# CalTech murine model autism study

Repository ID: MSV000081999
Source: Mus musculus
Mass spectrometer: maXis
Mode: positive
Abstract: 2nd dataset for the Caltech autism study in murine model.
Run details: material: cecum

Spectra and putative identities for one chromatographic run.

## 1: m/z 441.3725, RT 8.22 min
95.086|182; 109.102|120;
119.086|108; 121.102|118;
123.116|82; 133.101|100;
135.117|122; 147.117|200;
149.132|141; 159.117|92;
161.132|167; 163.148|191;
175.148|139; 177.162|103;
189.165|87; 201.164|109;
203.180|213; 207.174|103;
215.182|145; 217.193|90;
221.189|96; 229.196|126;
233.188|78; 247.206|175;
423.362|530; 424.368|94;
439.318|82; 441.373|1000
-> C30H48O2, [M+H]+: Soyaspongenol C or an isomer (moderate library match). CC1(C)C=CC2(C)CCC3(C)C(=CCC4C5(C)CCC(O)C(C)(CO)C5CCC43C)C2C1.
Fragment ions: m/z 95.086 C7H11+ | m/z 109.102 C8H13+ | m/z 119.086 C9H11+ | m/z 121.102 C9H13+ | m/z 123.116 C9H15+ | m/z 133.101 C10H13+ | m/z 135.117 C10H15+ | m/z 147.117 C11H15+ | m/z 149.132 C11H17+ | m/z 159.117 C12H15+ | m/z 161.132 C12H17+ | m/z 163.148 C12H19+ | m/z 175.148 C13H19+ | m/z 177.162 C13H21+ | m/z 189.165 C14H21+ | m/z 201.164 C15H21+ | m/z 203.180 C15H23+ | m/z 217.193 C16H25+ | m/z 221.189 C15H25O+ | m/z 229.196 C17H25+ | m/z 233.188 C16H25O+ | m/z 247.206 C17H27O+ loss of C13H22O | m/z 423.362 C30H47O+ loss of H2O | m/z 441.373 C30H49O2+ precursor

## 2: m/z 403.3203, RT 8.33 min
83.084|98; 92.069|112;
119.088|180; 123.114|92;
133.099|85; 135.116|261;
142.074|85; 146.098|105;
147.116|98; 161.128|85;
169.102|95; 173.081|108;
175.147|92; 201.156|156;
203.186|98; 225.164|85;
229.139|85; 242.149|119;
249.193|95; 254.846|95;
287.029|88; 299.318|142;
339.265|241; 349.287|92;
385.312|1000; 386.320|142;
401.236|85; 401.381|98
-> The ion is C26H43O3+.
Fragment ions: m/z 83.084 C6H11+ | m/z 135.116 C10H15+ | m/z 147.116 C11H15+ | m/z 169.102 C13H13+ | m/z 175.147 C13H19+ | m/z 349.287 C26H37+ loss of 3 H2O | m/z 385.312 C26H41O2+ loss of H2O

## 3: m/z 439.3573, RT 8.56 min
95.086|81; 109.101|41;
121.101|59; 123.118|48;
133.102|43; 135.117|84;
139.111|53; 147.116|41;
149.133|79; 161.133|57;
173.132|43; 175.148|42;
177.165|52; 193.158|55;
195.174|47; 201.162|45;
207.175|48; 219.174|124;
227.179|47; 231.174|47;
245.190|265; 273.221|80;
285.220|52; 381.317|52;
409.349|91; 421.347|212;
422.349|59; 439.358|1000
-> The ion is C30H47O2+.
Fragment ions: m/z 95.086 C7H11+ | m/z 109.101 C8H13+ | m/z 121.101 C9H13+ | m/z 123.118 C9H15+ | m/z 133.102 C10H13+ | m/z 135.117 C10H15+ | m/z 139.111 C9H15O+ | m/z 147.116 C11H15+ | m/z 149.133 C11H17+ | m/z 161.133 C12H17+ | m/z 173.132 C13H17+ | m/z 175.148 C13H19+ | m/z 177.165 C13H21+ | m/z 193.158 C13H21O+ | m/z 195.174 C13H23O+ | m/z 201.162 C15H21+ | m/z 207.175 C14H23O+ | m/z 219.174 C15H23O+ | m/z 227.179 C17H23+ | m/z 231.174 C16H23O+ | m/z 245.190 C17H25O+ loss of C13H22O | m/z 273.221 C19H29O+ loss of C11H18O | m/z 285.220 C20H29O+ loss of C10H18O | m/z 381.317 C27H41O+ loss of C3H6O | m/z 409.349 C29H45O+ loss of CH2O | m/z 421.347 C30H45O+ loss of H2O | m/z 439.358 C30H47O2+ precursor

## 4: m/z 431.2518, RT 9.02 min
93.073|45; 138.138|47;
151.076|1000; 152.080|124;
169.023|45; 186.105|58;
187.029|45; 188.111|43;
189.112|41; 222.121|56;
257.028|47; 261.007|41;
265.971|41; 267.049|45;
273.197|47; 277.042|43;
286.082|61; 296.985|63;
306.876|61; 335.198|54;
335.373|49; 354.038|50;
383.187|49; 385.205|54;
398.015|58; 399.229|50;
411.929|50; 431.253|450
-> Not annotated.

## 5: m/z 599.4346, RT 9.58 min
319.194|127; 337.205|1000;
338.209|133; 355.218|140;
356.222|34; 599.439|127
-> No confident match or formula.

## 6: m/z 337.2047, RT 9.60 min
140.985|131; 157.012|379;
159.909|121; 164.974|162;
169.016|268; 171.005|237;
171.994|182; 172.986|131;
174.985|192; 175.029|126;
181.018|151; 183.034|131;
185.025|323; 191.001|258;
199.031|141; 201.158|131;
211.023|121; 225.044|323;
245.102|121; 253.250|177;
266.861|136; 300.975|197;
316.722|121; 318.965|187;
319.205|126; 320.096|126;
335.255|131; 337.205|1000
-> No annotation.

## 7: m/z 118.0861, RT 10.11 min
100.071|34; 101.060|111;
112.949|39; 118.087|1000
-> The ion is C5H12NO2+.
Fragment ions: m/z 101.060 C5H9O2+ loss of NH3 | m/z 118.087 C5H12NO2+ precursor

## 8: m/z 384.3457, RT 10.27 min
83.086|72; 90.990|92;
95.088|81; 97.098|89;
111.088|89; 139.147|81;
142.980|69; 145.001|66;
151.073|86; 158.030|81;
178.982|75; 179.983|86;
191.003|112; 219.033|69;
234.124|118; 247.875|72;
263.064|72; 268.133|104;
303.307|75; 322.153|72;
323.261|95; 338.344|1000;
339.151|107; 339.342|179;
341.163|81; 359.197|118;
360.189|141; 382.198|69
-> The ion is C23H46NO3+.
Fragment ions: m/z 83.086 C6H11+ | m/z 139.147 C10H19+ | m/z 338.344 C22H44NO+ loss of CH2O2
